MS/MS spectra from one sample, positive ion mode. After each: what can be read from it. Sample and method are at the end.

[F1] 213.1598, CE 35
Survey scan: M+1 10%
42.0337	15	C2H4N+ (C9H17NO2 lost)
43.0177	9	C2H3O+ (C9H18N2O lost)
55.0176	8	C3H3O+ (C8H18N2O lost)
59.0601	30	C2H7N2+ (C9H14O2 lost)
67.0540	25	C5H7+ (C6H14N2O2 lost)
69.0696	4	C5H9+ (C6H12N2O2 lost)
81.0696	6	C6H9+ (C5H12N2O2 lost)
84.9594	8
91.0540	14	C7H7+ (C4H14N2O2 lost)
93.0695	16	C7H9+ (C4H12N2O2 lost)
95.0852	100	C7H11+ (C4H10N2O2 lost)
109.1008	12	C8H13+ (C3H8N2O2 lost)
112.1118	4	C7H14N+ (C4H7NO2 lost)
119.0852	14	C9H11+ (C2H10N2O2 lost)
137.0955	8	C9H13O+ (C2H8N2O lost)
154.1222	65	C9H16NO+ (C2H5NO lost)
195.1487	7	C11H19N2O+ (H2O lost)
213.1591	42	C11H21N2O2+ (precursor)
What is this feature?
The ion is C11H21N2O2+. Confidence 0.99. Observed at 6.3 min.

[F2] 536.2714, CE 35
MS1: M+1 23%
84.0441	7	C4H6NO+
86.0961	36	C5H12N+
102.0546	9	C4H8NO2+
120.0804	100	C8H10N+
155.0813	4	C7H11N2O2+
157.1333	5	C8H17N2O+
173.0918	26	C7H13N2O3+
185.1280	3
187.0709	26	C7H11N2O4+
201.0865	40	C8H13N2O4+
205.0815	5	C7H13N2O5+
233.1645	72	C14H21N2O+
258.1077	4	C10H16N3O5+
261.1592	46	C15H21N2O2+
276.1185	28	C10H18N3O6+
332.1964	19	C18H26N3O3+
429.3924	3
536.2698	4	C25H38N5O8+ (precursor)
What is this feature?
Ion C25H38N5O8+, likely [M+H]+ of C25H37N5O8; structure open. Confidence 1.00. Observed at 6.3 min.

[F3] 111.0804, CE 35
41.0384	15	C3H5+ (C4H6O lost)
42.0336	62
43.0177	100	C2H3O+ (C5H8 lost)
55.0176	10	C3H3O+ (C4H8 lost)
55.0540	49	C4H7+ (C3H4O lost)
56.9645	24
57.9345	15
72.9368	10
75.9351	13
79.0176	17
83.0600	9
88.0039	41
91.0539	10
93.0695	19	C7H9+ (H2O lost)
95.0488	12	C6H7O+ (CH4 lost)
97.0092	13
100.0108	9
111.0800	58	C7H11O+ (precursor)
Best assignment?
The ion is C7H11O+. Confidence 0.97. Observed at 7.0 min.

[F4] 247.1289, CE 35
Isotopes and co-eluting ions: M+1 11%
46.0286	7
69.0696	10	C5H9+ (C5H10N2O5 lost)
70.0285	8	C3H4NO+ (C7H15NO4 lost)
73.0281	3
85.0393	4	C3H5N2O+ (C7H14O4 lost)
86.0961	100	C5H12N+ (C5H7NO5 lost)
88.0390	69	C3H6NO2+ (C7H13NO3 lost)
98.0232	3	C4H4NO2+ (C6H15NO3 lost)
110.0233	11	C5H4NO2+ (C5H15NO3 lost)
113.1069	13	C6H13N2+ (C4H6O5 lost)
124.0389	3	C6H6NO2+ (C4H13NO3 lost)
124.0865	14
132.1015	35	C6H14NO2+ (C4H5NO3 lost)
141.1019	13	C7H13N2O+ (C3H6O4 lost)
166.0857	6	C9H12NO2+ (CH7NO3 lost)
187.1073	4	C8H15N2O3+ (C2H4O2 lost)
201.1227	8	C9H17N2O3+ (CH2O2 lost)
212.0910	3	C10H14NO4+ (H2O + NH3 lost)
Identity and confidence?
[M+H]+ of C10H18N2O5. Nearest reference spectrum aspartylleucine, O=C(O)CC(N)C(=O)NC(CC(C)C)C(=O)O; the fit is partial, so an isomer is as likely. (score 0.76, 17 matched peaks). Observed at 5.4 min.

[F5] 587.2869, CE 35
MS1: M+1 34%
72.0955	3
85.0311	2
133.9984	3
144.9862	3
164.0704	5	C9H10NO2+
194.2042	3
294.9057	3
343.1643	100	C19H23N2O4+
345.4074	2
428.7182	3
464.2161	3
518.3610	3
587.2861	7	C33H39N4O6+ (precursor)
Best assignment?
Ion C33H39N4O6+, likely [M+H]+ of C33H38N4O6; structure open. Confidence 0.94. Observed at 7.3 min.
Ranked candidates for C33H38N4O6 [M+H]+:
  C=CC1=C(C)C(Cc2[nH]c(C=C3N=C(CC4NC(=O)C(C)=C4C=C)C(C)=C3CCC(=O)O)c(CCC(=O)O)c2C)NC1=O (in silico) 13%
  other 87%

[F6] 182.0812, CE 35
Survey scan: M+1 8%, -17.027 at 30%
77.0384	4	C6H5+ phenyl
80.9448	3
91.0540	100	C7H7+ benzyl/tropylium
95.0489	40	C6H7O+ from *c1ccc(O)cc1
103.0539	2	C8H7+ (CH5NO3 lost)
107.0489	4	C7H7O+ hydroxybenzyl
116.9660	2
119.0489	35	C8H7O+ (CH5NO2 lost)
123.0438	34	C7H7O2+ (C2H5NO lost)
136.0755	52	C8H10NO+ tyrosine immonium
147.0439	6	C9H7O2+ (H2O + NH3 lost)
165.0544	10	C9H9O3+ (NH3 lost)
What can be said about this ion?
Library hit: Tyrosine; C9H11NO3; [M+H]+; NC(Cc1ccc(O)cc1)C(=O)O. Isomers are not excluded. Observed at 1.6 min.

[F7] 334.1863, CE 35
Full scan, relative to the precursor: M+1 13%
55.0177	6	C3H3O+
69.0332	5	C4H5O+
95.0853	15	C7H11+
97.0282	26	C5H5O2+
109.0282	9	C6H5O2+
109.1009	5	C8H13+
119.0854	7	C9H11+
137.0958	7	C9H13O+ (C6H15NO6 lost)
138.1275	14	C9H16N+ (C6H12O7 lost)
154.1225	34	C9H16NO+ (C6H12O6 lost)
166.1225	100	C10H16NO+ (C5H12O6 lost)
172.1329	4	C9H18NO2+ (C6H10O5 lost)
196.1332	19	C11H18NO2+ (C4H10O5 lost)
250.1442	6
262.1437	15	C15H20NO3+ (H8O4 lost)
298.1648	5	C15H24NO5+ (2 H2O lost)
316.1759	32
334.1864	18	C15H28NO7+ (precursor)
Annotation?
Ion C15H28NO7+, likely [M+H]+ of C15H27NO7; structure open. Confidence 0.99. Observed at 5.9 min.
Ranked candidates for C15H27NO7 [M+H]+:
  O=C(O)CC1(CNCC(=O)C(O)C(O)C(O)CO)CCCCC1 (in silico) 11%
  other 89%

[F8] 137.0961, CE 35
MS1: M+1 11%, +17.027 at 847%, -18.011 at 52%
41.0384	11	C3H5+ (C6H8O lost)
43.0177	9	C2H3O+ (C7H10 lost)
55.0176	100	C3H3O+ (C6H10 lost)
55.0540	9	C4H7+ (C5H6O lost)
57.0333	5	C3H5O+ (C6H8 lost)
65.0383	5	C5H5+ (C4H8O lost)
67.0540	52	C5H7+ (C4H6O lost)
69.0696	6	C5H9+ (C4H4O lost)
79.0539	13	C6H7+ (C3H6O lost)
81.0696	17	C6H9+ (C3H4O lost)
91.0539	48	C7H7+ (C2H6O lost)
92.0572	6
93.0695	24	C7H9+ (C2H4O lost)
95.0488	14	C6H7O+ (C3H6 lost)
95.0852	14	C7H11+ (C2H2O lost)
109.1008	7	C8H13+ (CO lost)
119.0852	11	C9H11+ (H2O lost)
137.0957	24	C9H13O+ (precursor)
What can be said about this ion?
The ion is C9H13O+. May be an in-source fragment. Confidence 0.99. Observed at 5.9 min.

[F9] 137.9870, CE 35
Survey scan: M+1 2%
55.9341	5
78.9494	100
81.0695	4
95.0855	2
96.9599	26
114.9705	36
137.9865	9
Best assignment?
Unknown. Observed at 5.2 min.

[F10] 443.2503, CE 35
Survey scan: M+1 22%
70.0649	6	C4H8N+
72.0806	59	C4H10N+
86.0962	12	C5H12N+
116.0704	35	C5H10NO2+
141.1022	3
156.1016	4
183.1127	3
201.1231	100	C9H17N2O3+
215.1387	11	C10H19N2O3+
229.1181	54	C10H17N2O4+
283.1653	2
328.1865	15	C15H26N3O5+ (C5H9NO2 lost)
436.3413	2
What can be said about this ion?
Ion C20H35N4O7+, likely [M+H]+ of C20H34N4O7; structure open. Confidence 1.00. Observed at 6.6 min.

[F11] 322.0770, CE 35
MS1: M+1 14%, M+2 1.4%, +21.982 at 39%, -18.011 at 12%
56.0492	24	C3H6N+
84.0441	100	C4H6NO+
85.0281	18	C4H5O2+
102.0546	22	C4H8NO2+
129.0179	9	C5H5O4+ (C6H11NO6 lost)
130.0495	32	C5H8NO3+ (C6H8O7 lost)
138.0182	11	C6H4NO3+ (C5H12O7 lost)
152.0339	9	C7H6NO3+ (C4H10O7 lost)
156.0288	11	C6H6NO4+ (C5H10O6 lost)
166.0494	25	C8H8NO3+ (C3H8O7 lost)
174.0394	14	C6H8NO5+ (C5H8O5 lost)
176.0339	15	C9H6NO3+ (C2H10O7 lost)
184.0604	6	C8H10NO4+ (C3H6O6 lost)
194.0445	50	C9H8NO4+ (C2H8O6 lost)
212.0550	34	C9H10NO5+ (C2H6O5 lost)
222.0395	6	C10H8NO5+ (CH8O5 lost)
240.0502	12	C10H10NO6+ (CH6O4 lost)
258.0607	11	C10H12NO7+ (CH2O2 + H2O lost)
What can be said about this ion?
Ion C11H16NO10+, likely [M+H]+ of C11H15NO10; structure open. Confidence 0.98. Observed at 1.8 min.
Ranked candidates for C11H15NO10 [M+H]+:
  O=C(O)CCC(NC(=O)CC(O)(CC(=O)O)C(=O)O)C(=O)O 30%
  O=C(O)CCC(NC(=O)C(O)(CC(=O)O)CC(=O)O)C(=O)O 23%
  NC(CCC(=O)O)C(=O)OC(CC(=O)O)(CC(=O)O)C(=O)O 5%
  other 42%

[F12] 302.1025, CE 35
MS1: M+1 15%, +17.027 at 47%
65.0385	14	C5H5+
92.0491	16	C6H6N+
107.0489	12	C7H7O+ (C9H9NO4 lost)
134.0596	70	C8H8NO+ (C8H8O4 lost)
135.0800	23	C9H11O+ (C7H5NO4 lost)
136.0751	29	C8H10NO+ (C8H6O4 lost)
146.0599	13	C9H8NO+ (C7H8O4 lost)
158.0958	15	C11H12N+ (C5H4O5 lost)
162.0545	54	C9H8NO2+ (C7H8O3 lost)
172.1118	15	C12H14N+ (C4H2O5 lost)
186.0911	27	C12H12NO+ (C4H4O4 lost)
200.1067	35	C13H14NO+ (C3H2O4 lost)
214.0857	33	C13H12NO2+ (C3H4O3 lost)
228.1016	32	C14H14NO2+ (C2H2O3 lost)
256.0964	100	C15H14NO3+ (CH2O2 lost)
256.1156	32
284.0908	15	C16H14NO4+ (H2O lost)
302.1018	63	C16H16NO5+ (precursor)
What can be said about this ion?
The ion is C16H16NO5+. Confidence 0.98. Observed at 7.2 min.

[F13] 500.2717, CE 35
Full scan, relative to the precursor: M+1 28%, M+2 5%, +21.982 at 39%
70.0648	28	C4H8N+
72.0805	16	C4H10N+
86.0961	4	C5H12N+
173.0916	100	C7H13N2O3+
201.1229	37	C9H17N2O3+
229.1180	17	C10H17N2O4+
328.1861	5	C15H26N3O5+ (C7H12N2O3 lost)
Identity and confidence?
Ion C22H38N5O8+, likely [M+H]+ of C22H37N5O8; structure open. Confidence 1.00. Observed at 6.4 min.
Ranked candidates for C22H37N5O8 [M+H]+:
  CC(C)CC(NC(=O)C(N)CC(=O)O)C(=O)NC(C(=O)N1CCCC1C(=O)NCC(=O)O)C(C)C (in silico) 6%
  CC(C)CC(N)C(=O)NC(CC(=O)O)C(=O)NC(C(=O)N1CCCC1C(=O)NCC(=O)O)C(C)C (in silico) 4%
  other 90%

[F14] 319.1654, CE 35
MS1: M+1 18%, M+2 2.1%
57.0334	2
60.0806	13	C3H10N+
85.0282	100	C4H5O2+
130.0649	95	C9H8N+ (C8H15NO4 lost)
144.1018	5	C7H14NO2+ (C10H9NO2 lost)
176.0704	13	C10H10NO2+ (C7H13NO2 lost)
260.0915	3
319.1649	11	C17H23N2O4+ (precursor)
Annotation?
The ion is C17H23N2O4+. Confidence 0.92. Observed at 6.5 min.

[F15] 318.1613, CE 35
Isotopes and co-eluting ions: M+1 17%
58.0650	29	C3H8N+
70.0650	18	C4H8N+
72.0807	6	C4H10N+
84.0806	7	C5H10N+
179.0374	4
205.0406	4	C10H6FN2O2+ (C7H15N lost)
205.0766	4	C11H10FN2O+ (C6H11NO lost)
219.0562	7	C11H8FN2O2+ (C6H13N lost)
221.0720	12	C11H10FN2O2+ (C6H11N lost)
233.0717	3	C12H10FN2O2+ (C5H11N lost)
241.0968	2
247.0878	3	C13H12FN2O2+ (C4H9N lost)
261.1030	74	C14H14FN2O2+ (C3H7N lost)
316.1457	3
318.1608	100	C17H21FN3O2+ (precursor)
Which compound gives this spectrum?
The ion is C17H21FN3O2+. May be an in-source fragment. Confidence 0.99. Observed at 6.3 min.

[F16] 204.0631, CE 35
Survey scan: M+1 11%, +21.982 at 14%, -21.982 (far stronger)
43.0177	3
57.0333	2
60.0805	14
85.0281	100	C4H5O2+ (C5H6NNaO lost)
145.0492	2
Which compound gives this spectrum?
The ion is C9H11NNaO3+. Another ion of the same compound would help confirm this. Confidence 0.97. Observed at 1.7 min.

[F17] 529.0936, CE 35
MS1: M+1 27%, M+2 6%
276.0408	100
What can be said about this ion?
Ion C20H22N6NaO6S2+, likely [2M+Na]+ of C10H11N3O3S; structure open. Another ion of the same compound would help confirm this. Confidence 0.92. Observed at 7.3 min.

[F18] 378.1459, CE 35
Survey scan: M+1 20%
57.0571	8
70.0648	100	C4H8N+
71.0727	32
232.0764	32	C13H11FNO2+ (C5H10N2O3 lost)
245.0717	7	C13H10FN2O2+ (C5H11NO3 lost)
246.0793	11	C13H11FN2O2+•
247.0872	49	C13H12FN2O2+ (C5H9NO3 lost)
254.1045	37
260.0947	13	C14H13FN2O2+•
261.1029	8	C14H14FN2O2+ (C4H7NO3 lost)
273.1034	11	C15H14FN2O2+ (C3H7NO3 lost)
274.1101	8
275.1185	11	C15H16FN2O2+ (C3H5NO3 lost)
302.1296	8	C16H17FN3O2+ (C2H4O3 lost)
316.1451	16	C17H19FN3O2+ (CH2O3 lost)
317.1527	69	C17H20FN3O2+•
361.1422	30	C18H20FN3O4+•
378.1451	80	C18H21FN3O5+ (precursor)
Best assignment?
Tentative: Levofloxacin N-oxide (C18H20FN3O5, [M+H]+), CC1COc2c(N3CC[N+](C)([O-])CC3)c(F)cc3c(=O)c(C(=O)O)cn1c23, or a close isomer. Observed at 6.5 min.

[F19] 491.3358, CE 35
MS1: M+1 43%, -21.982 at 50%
257.1621	100	C14H22N2NaO+
Best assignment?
Ion C28H44N4NaO2+, likely [2M+Na]+ of C14H22N2O; structure open. Another ion of the same compound would help confirm this. Confidence 0.91. Observed at 6.4 min.

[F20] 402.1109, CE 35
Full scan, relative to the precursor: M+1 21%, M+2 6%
70.0396	35
71.0125	3
73.0281	6	C3H5O2+
85.0280	12	C4H5O2+
103.0386	2
113.0228	8	C5H5O3+
127.0349	17
131.0333	3
141.0177	7	C6H5O4+
181.0569	2
208.0674	57	C10H8F2N3+ (C6H10O7 lost)
226.0781	100	C10H10F2N3O+ (C6H8O6 lost)
402.1094	3	C16H18F2N3O7+ (precursor)
Identity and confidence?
Ion C16H18F2N3O7+, likely [M+H]+ of C16H17F2N3O7; structure open. Confidence 0.95. Observed at 6.5 min.
Ranked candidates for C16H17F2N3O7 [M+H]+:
  O=C(O)C1OC(OC(Cn2cncn2)c2ccc(F)cc2F)C(O)C(O)C1O (in silico) 22%
  other 78%

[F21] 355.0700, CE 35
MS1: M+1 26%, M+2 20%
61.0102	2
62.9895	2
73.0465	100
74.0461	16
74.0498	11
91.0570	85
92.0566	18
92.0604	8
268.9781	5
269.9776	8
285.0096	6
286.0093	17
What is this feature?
No confident match or formula. Observed at 4.2 min.

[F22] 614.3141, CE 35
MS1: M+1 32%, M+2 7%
70.0648	43	C4H8N+
72.0805	8	C4H10N+
127.0862	6	C6H11N2O+
133.0603	6	C4H9N2O3+
155.0811	17	C7H11N2O2+
173.0553	4	C6H9N2O4+
190.0818	8	C6H12N3O4+
201.1229	18	C9H17N2O3+
229.1181	6
270.1082	5
287.1347	100	C11H19N4O5+
What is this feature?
The ion is C26H44N7O10+. Confidence 0.98. Observed at 6.2 min.

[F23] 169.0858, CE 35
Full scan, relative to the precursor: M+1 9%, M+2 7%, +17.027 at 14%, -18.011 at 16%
41.0384	6	C3H5+ (C6H8O3 lost)
43.0177	100	C2H3O+ (C7H10O2 lost)
53.0383	9	C4H5+ (C5H8O3 lost)
55.0540	5	C4H7+ (C5H6O3 lost)
55.9342	33
67.0540	6	C5H7+ (C4H6O3 lost)
69.0332	4	C4H5O+ (C5H8O2 lost)
72.9370	4
79.0539	42	C6H7+ (C3H6O3 lost)
81.0696	97	C6H9+ (C3H4O3 lost)
93.0696	4	C7H9+ (C2H4O3 lost)
95.0852	5	C7H11+ (C2H2O3 lost)
96.9606	10
109.0644	75	C7H9O+ (C2H4O2 lost)
111.0436	10
114.9711	15
123.0801	28	C8H11O+ (CH2O2 lost)
128.9503	6
What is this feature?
Level 3: related to the [M+H]+ ion of 4-hydroxy-3,5,6-trimethyl-2H-pyran-2-one, Cc1oc(=O)c(C)c(O)c1C, with +CH2 (+14.0157 Da). So [M+H]+ of C9H12O3. The scaffold is a hypothesis. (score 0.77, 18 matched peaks). Observed at 6.9 min.

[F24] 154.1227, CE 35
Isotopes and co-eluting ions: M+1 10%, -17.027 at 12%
55.0176	84	C3H3O+ (C6H13N lost)
56.0210	30
67.0540	72	C5H7+ (C4H9NO lost)
68.0574	27
72.9369	89
73.0282	41
91.0540	32	C7H7+ (C2H9NO lost)
92.0573	23
93.0697	24	C7H9+ (C2H7NO lost)
94.0730	15
95.0853	100	C7H11+ (C2H5NO lost)
96.0886	32
109.1010	21	C8H13+ (CH3NO lost)
110.1043	15
113.9634	20
119.0853	19	C9H11+ (H2O + NH3 lost)
120.0887	15
138.0993	22
Which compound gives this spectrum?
The ion is C9H16NO+. Confidence 0.99. Observed at 5.9 min.

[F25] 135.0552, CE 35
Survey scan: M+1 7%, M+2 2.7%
51.0227	21	C4H3+ (C3H4N2O lost)
53.0383	20	C4H5+ (C3H2N2O lost)
59.0674	5
67.0413	3
78.0335	76	C5H4N+ (C2H3NO lost)
79.0414	2
80.0491	100	C5H6N+ (C2HNO lost)
92.0365	20	C5H4N2+•
96.0440	79	C5H6NO+ (C2HN lost)
107.0600	22	C6H7N2+ (CO lost)
108.0440	99	C6H6NO+ (HCN lost)
120.0314	3
135.0548	40	C7H7N2O+ (precursor)
What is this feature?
The ion is C7H7N2O+. Confidence 1.00. Observed at 1.6 min.

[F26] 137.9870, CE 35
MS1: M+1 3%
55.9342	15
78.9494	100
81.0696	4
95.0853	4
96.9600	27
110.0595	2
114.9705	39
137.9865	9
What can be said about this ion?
No confident match or formula. Observed at 5.6 min.

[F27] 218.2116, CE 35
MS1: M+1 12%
42.0337	14	C2H4N+ (C10H24O2 lost)
43.0177	16	C2H3O+ (C10H25NO lost)
43.0540	28	C3H7+ (C9H21NO2 lost)
44.0493	20	C2H6N+ (C10H22O2 lost)
55.9341	18
57.0696	42	C4H9+ (C8H19NO2 lost)
70.0648	64	C4H8N+ (C8H20O2 lost)
71.0852	19	C5H11+ (C7H17NO2 lost)
88.0753	74	C4H10NO+ (C8H18O lost)
96.9606	12
102.0909	22	C5H12NO+ (C7H16O lost)
106.0858	39	C4H12NO2+ (C8H16 lost)
113.0594	11
114.9711	26
135.9258	9
176.9325	13
194.9428	36
218.2108	100	C12H28NO2+ (precursor)
Which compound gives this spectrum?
The ion is C12H28NO2+. Confidence 0.98. Observed at 7.2 min.
Ranked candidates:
  Dodecanoic acid, CCCCCCCCCCCC(=O)O as [M+NH4]+ 30%
  2-[2-hydroxyethyl(octyl)amino]ethanol, CCCCCCCCN(CCO)CCO as [M+H]+ 30%
  other 40%

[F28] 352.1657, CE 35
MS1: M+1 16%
56.0845	6
69.0616	5
69.0724	5
73.8908	5
120.0804	100	C8H10N+ phenylalanine immonium
130.0647	7	C9H8N+ indolylmethyl (quinolinium)
146.0597	7	C9H8NO+
188.0703	39	C11H10NO2+ from *C(Cc1c[nH]c2ccccc12)C(=O)O
195.8080	6
205.0964	17	C11H13N2O2+ from *NC(Cc1c[nH]c2ccccc12)C(=O)O
223.8188	6
Which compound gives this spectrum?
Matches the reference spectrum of H-phe-trp-oh. Formula C20H21N3O3, ion [M+H]+, structure NC(Cc1ccccc1)C(=O)NC(Cc1c[nH]c2ccccc12)C(=O)O. No standard was run, so an isomer is possible. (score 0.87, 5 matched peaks). Observed at 6.8 min.

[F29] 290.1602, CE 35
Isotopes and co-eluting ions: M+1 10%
55.0540	7	C4H7+
57.0334	4	C3H5O+
59.0490	5	C3H7O+
60.0804	12	C3H10N+
69.0552	3
85.0280	100	C4H5O2+
94.0904	4
101.0593	21	C5H9O2+ (C8H15NO4 lost)
108.9890	3
129.0540	20	C6H9O3+ (C7H15NO3 lost)
170.0300	4
196.9034	4
216.9119	4
231.0853	4
249.7421	4
273.1619	3
290.1592	15	C13H24NO6+ (precursor)
Which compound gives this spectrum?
Fragments are those of a acylcarnitine. Mass fits CAR 6:1;O2, C13H23NO6, as [M+H]+. The places of the oxygens and of any double bond are not determined. Observed at 5.4 min.

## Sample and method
Source: Homo sapiens
MS platform: Thermo Orbitrap Fusion Lumos Tribrid
Sample metadata: time: day 28 after CAR T infusion; method: reversed-phase positive; treatment: CD19 CAR T cell therapy; clinical group: leukemia, long-term responder to CD19 CAR T therapy; material: bone marrow serum; outcome: Long-term responders
Title: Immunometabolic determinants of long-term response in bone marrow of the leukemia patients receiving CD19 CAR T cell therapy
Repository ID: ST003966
